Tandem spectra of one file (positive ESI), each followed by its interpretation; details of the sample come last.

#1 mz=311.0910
107.0491 46 C7H7O+
127.0686 22
145.0647 30
199.0794 23
211.0754 88 C14H11O2+ (C4H4O3 lost)
219.0813 23
221.0952 28
231.0800 24
237.0907 27
247.0748 999 C17H11O2+ (CH2O2 + H2O lost)
248.0782 137
249.0914 24
265.0852 161 C17H13O3+ (CH2O2 lost)
293.0793 26
311.0906 806 precursor
Annotation: C18H15O5+; most likely C18H14O5 as [M+H]+. No structure assigned. Elutes at 191 s.

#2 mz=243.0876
153.1864 7
172.0865 224 C10H10N3+ (C2HNO2 lost)
174.1025 10
198.0652 13 C11H8N3O+ (CH3NO lost)
200.0809 54 C11H10N3O+ (HNCO lost)
216.0764 177 C11H10N3O2+ (HCN lost)
217.0801 12
218.0920 9
243.0871 999 precursor
Annotation: [M+H]+ of C12H10N4O2: lumichrome, Cc1cc2nc3[nH]c(=O)[nH]c(=O)c3nc2cc1C. Likely class: Pteridines and derivatives. Elutes at 193 s.
Ranked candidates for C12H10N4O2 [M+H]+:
- 0.95 lumichrome, Cc1cc2nc3[nH]c(=O)[nH]c(=O)c3nc2cc1C
- 0.05 something else

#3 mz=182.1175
69.0701 81 C5H9+ (C5H7NO2 lost)
72.0445 37
84.0443 212 C4H6NO+ (C6H10O lost)
98.0601 190 C5H8NO+ (C5H8O lost)
98.0962 22
108.0442 79 C6H6NO+ (C4H10O lost)
114.0548 221 C5H8NO2+ (C5H8 lost)
118.9672 133
122.0595 72 C7H8NO+ (C3H8O lost)
122.0963 83 C8H12N+ (C2H4O2 lost)
126.0547 999 C6H8NO2+ (C4H8 lost)
127.0581 32
136.0753 27
139.0631 34
140.0702 305 C7H10NO2+ (C3H6 lost)
140.1068 66 C8H14NO+ (C2H2O lost)
140.9512 69
164.1067 38
165.0519 22
182.1172 696 precursor
Annotation: C10H16NO2+; most likely C10H15NO2 as [M+H]+. No structure assigned. Elutes at 193 s.

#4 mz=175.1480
56.9650 52
81.0695 55 C6H9+ (C7H10 lost)
105.0697 90 C8H9+ (C5H10 lost)
119.0853 334 C9H11+ (C4H8 lost)
130.0647 531
133.1009 603 C10H13+ (C3H6 lost)
147.1167 42 C11H15+ (C2H4 lost)
150.9722 39
157.0168 51
157.1019 42
175.1474 999 precursor
Annotation: Composition C13H19+; not identified further. Elutes at 194 s.

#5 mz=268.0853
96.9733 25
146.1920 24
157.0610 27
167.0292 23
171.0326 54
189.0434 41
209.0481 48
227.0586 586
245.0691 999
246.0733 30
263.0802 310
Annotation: Not annotated. Elutes at 194 s.

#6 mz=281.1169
107.0489 842 C7H7O+ (C11H10O2 lost)
108.0525 29
133.0645 263 C9H9O+ (C9H8O2 lost)
145.0645 198 C10H9O+ (C8H8O2 lost)
159.0802 55 C11H11O+ (C7H6O2 lost)
161.0593 211 C10H9O2+ (C8H8O lost)
187.0750 310 C12H11O2+ (C6H6O lost)
235.1111 33
239.1063 87 C16H15O2+ (C2H2O lost)
263.1057 327 C18H15O2+ (H2O lost)
264.1095 26
281.1163 999 precursor
Annotation: Composition C18H17O3+; not identified further. Elutes at 195 s.

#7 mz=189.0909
103.9430 53
123.0437 105 C7H7O2+ (C5H6 lost)
147.0443 94 C9H7O2+ (C3H6 lost)
161.0593 326 C10H9O2+ (C2H4 lost)
189.0903 999 precursor
Annotation: Composition C12H13O2+; not identified further. Elutes at 197 s.

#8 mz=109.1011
55.0546 63 C4H7+ (C4H6 lost)
67.0544 999 C5H7+ (C3H6 lost)
79.0543 78 C6H7+ (C2H6 lost)
81.0698 249 C6H9+ (C2H4 lost)
87.0038 169
107.0855 21
109.1010 864 precursor
Annotation: Composition C8H13+; not identified further. Elutes at 202 s.

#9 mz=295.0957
107.0491 20 C7H7O+ (C11H8O3 lost)
173.0594 15
197.0968 12
207.0797 23 C15H11O+ (C3H4O3 lost)
221.0957 124 C16H13O+ (C2H2O3 lost)
222.0981 12
225.0906 102 C15H13O2+ (C3H2O2 lost)
239.1060 19 C16H15O2+ (C2O2 lost)
249.0904 222 C17H13O2+ (CH2O2 lost)
250.0938 17
253.0853 109 C16H13O3+ (C2H2O lost)
254.0888 14
267.1009 437 C17H15O3+ (CO lost)
268.1041 31
277.0851 75 C18H13O3+ (H2O lost)
295.0955 999 precursor
Annotation: Composition C18H15O4+; not identified further. Elutes at 203 s.

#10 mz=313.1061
207.0800 39
211.0745 35
221.0955 117 C16H13O+ (C2H4O4 lost)
225.0907 264 C15H13O2+ (C3H4O3 lost)
226.0944 32
239.1061 37
249.0903 194 C17H13O2+ (CH2O2 + H2O lost)
253.0854 481 C16H13O3+ (C2H4O2 lost)
254.0885 62
267.1010 462 C17H15O3+ (CH2O2 lost)
268.1046 41
271.0970 58 C16H15O4+ (C2H2O lost)
277.0851 104 C18H13O3+ (2 H2O lost)
295.0955 999 C18H15O4+ (H2O lost)
296.0991 120
313.1060 492 precursor
Annotation: C18H17O5+; most likely C18H16O5 as [M+H]+. No structure assigned. Elutes at 204 s.

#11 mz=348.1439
81.0700 27
95.0856 23
147.1176 23
221.0971 80
225.0924 94
249.0900 135 C17H13O2+ (CH9NO4 lost)
253.0856 26
267.1008 317 C17H15O3+ (CH7NO3 lost)
277.0857 29
295.0956 999 C18H15O4+ (2 H2O + NH3 lost)
296.0996 104
313.1063 47 C18H17O5+ (H2O + NH3 lost)
313.2178 21
Annotation: C18H22NO6+; most likely C18H18O6 as [M+NH4]+. No structure assigned. Elutes at 204 s.
Ranked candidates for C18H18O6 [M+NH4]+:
- 0.09 O=C(O)CCc1ccc(O)c(-c2cc(CCC(=O)O)ccc2O)c1
- 0.04 2,2-bis(3-hydroxyphenyl)hexanedioic acid, O=C(O)CCCC(C(=O)O)(c1cccc(O)c1)c1cccc(O)c1
- 0.03 O=C(O)CCc1cccc(O)c1-c1c(O)cccc1CCC(=O)O (in silico)
- 0.84 something else

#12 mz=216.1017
91.0541 701 C7H7+ (C6H7NO2 lost)
117.0695 81 C9H9+ (C4H5NO2 lost)
129.0700 48 C10H9+ (C3H5NO2 lost)
138.0545 80 C7H8NO2+ (C6H6 lost)
143.0856 40 C11H11+ (C2H3NO2 lost)
155.0729 64
156.0809 286 C11H10N+ (C2H4O2 lost)
157.0262 134
170.0955 84 C12H12N+ (CH2O2 lost)
172.0753 84 C11H10NO+ (C2H4O lost)
173.0833 166 C11H11NO+•
174.0911 166 C11H12NO+ (C2H2O lost)
198.0906 202 C13H12NO+ (H2O lost)
216.1015 999 precursor
Annotation: Composition C13H14NO2+; not identified further. Elutes at 208 s.

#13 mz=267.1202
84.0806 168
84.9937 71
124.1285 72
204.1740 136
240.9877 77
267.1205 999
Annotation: Unassigned. Elutes at 211 s.

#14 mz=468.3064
88.9178 53
110.0711 685 C5H8N3+
120.0588 61
156.0764 999 C6H10N3O2+
165.8663 52
468.3062 303 precursor
Annotation: Composition C24H42N3O6+; not identified further. Likely class: Carboxylic acids and derivatives. Elutes at 215 s.

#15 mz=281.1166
82.9450 21
107.0491 76 C7H7O+ (C11H10O2 lost)
133.0646 999 C9H9O+ (C9H8O2 lost)
134.0680 39
135.0437 23
149.0599 94 C9H9O2+ (C9H8O lost)
245.0951 81 C18H13O+ (2 H2O lost)
263.1056 177 C18H15O2+ (H2O lost)
264.1091 22
281.1164 177 precursor
Annotation: Composition C18H17O3+; not identified further. Likely class: Furanoid lignans. Elutes at 215 s.
Ranked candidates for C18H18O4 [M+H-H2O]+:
- 0.30 Enterolactone, O=C1OCC(Cc2cccc(O)c2)C1Cc1cccc(O)c1
- 0.70 something else

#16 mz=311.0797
68.0497 65
92.0492 63 C6H6N+
108.0442 434 C6H6NO+
110.0596 21 C6H8NO+
127.0499 25 C5H7N2O2+ (C7H8N2O2S lost)
154.0608 33 C6H8N3O2+ (C6H7NO2S lost)
155.0686 65
156.0111 744 C6H6NO2S+ (C6H9N3O2 lost)
156.0765 920 C6H10N3O2+ (C6H5NO2S lost)
157.0146 29
157.0804 26
173.0578 36
218.0227 133 C6H8N3O4S+ (C6H7N lost)
230.0792 36
236.0330 22
245.1027 190 C12H13N4O2+ (H2O2S lost)
311.0798 999 precursor
Annotation: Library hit: Sulfadimethoxine; C12H14N4O4S; [M+H]+; COc1cc(NS(=O)(=O)c2ccc(N)cc2)nc(OC)n1. Ambiguous: Sulfadoxine (COc1ncnc(NS(=O)(=O)c2ccc(N)cc2)c1OC) fits too. (Benzenoids / Benzene and substituted derivatives). Elutes at 217 s.

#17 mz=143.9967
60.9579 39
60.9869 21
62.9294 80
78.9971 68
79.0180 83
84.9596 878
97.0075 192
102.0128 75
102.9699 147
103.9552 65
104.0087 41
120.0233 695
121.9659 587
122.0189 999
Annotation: Not annotated. Elutes at 221 s.

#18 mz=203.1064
55.9600 16
123.0436 157 C7H7O2+ (C6H8 lost)
136.0756 28
139.9819 25
161.0593 319 C10H9O2+ (C3H6 lost)
175.0752 29 C11H11O2+ (C2H4 lost)
203.1062 999 precursor
Annotation: Composition C13H15O2+; not identified further. Elutes at 222 s.
Ranked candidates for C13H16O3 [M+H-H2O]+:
- 0.10 spiro[3,4-dihydrochromene-2,1'-cyclopentane]-4,7-diol, Oc1ccc2c(c1)OC1(CCCC1)CC2O
- 0.90 something else

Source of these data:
Species: Rattus
MS platform: Q Exactive
Preparation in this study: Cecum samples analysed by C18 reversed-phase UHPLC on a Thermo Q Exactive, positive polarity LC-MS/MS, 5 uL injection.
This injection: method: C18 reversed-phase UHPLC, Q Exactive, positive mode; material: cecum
Project: SEED - Rat Cecum
Repository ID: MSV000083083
